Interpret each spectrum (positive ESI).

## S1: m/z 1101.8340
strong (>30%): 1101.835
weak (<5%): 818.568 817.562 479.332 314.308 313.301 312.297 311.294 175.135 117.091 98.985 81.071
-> Unassigned. RT = 431 s

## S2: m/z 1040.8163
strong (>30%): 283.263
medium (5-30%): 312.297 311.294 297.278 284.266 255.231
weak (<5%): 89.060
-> Not annotated. RT = 434 s

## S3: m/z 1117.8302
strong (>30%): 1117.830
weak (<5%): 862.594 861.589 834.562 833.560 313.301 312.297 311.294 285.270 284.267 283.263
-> No confident match or formula. RT = 434 s

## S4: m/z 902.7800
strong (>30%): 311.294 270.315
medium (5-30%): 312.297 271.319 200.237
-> No confident match or formula. RT = 435 s

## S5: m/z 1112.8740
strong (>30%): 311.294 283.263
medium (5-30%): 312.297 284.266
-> Unknown. RT = 437 s

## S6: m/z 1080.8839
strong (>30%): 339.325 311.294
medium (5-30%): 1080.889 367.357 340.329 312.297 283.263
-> Unknown. RT = 439 s

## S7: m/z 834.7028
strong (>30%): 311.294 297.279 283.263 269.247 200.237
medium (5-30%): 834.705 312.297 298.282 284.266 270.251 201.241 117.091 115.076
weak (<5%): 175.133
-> Unassigned. RT = 439 s

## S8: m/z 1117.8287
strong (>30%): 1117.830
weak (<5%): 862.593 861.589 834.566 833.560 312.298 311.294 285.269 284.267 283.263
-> Unknown. RT = 440 s

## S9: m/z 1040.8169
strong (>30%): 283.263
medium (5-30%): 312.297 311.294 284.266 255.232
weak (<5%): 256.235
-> Unknown. RT = 441 s

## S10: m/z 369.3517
strong (>30%): 369.351 [C27H45+ precursor] 161.132 [C12H17+] 147.117 [C11H15+] 135.117 [C10H15+]
medium (5-30%): 215.179 [C16H23+ loss of C11H22] 175.148 [C13H19+ loss of C14H26] 149.134 133.101 123.117 [C9H15+] 109.101 [C8H13+] 97.102 [C7H13+] 95.086 [C7H11+] 83.086 [C6H11+] 81.070 [C6H9+]
-> The ion is C27H45+. Class: Steroids and steroid derivatives. RT = 442 s

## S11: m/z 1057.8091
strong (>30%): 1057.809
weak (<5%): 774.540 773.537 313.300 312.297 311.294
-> Unassigned. RT = 443 s

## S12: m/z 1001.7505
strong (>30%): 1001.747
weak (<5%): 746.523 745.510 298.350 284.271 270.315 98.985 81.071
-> Unknown. RT = 444 s

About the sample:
Organism: Homo sapiens
Acquired on: Q Exactive
Preparation in this study: Dry skin swabs extracted and analysed by LC-MS on a Q Exactive; injection and extraction blanks included.
Sample metadata: time: 16 days since placement; material: skin swab, left hip (dry swab); clinical group: post rupture
Title: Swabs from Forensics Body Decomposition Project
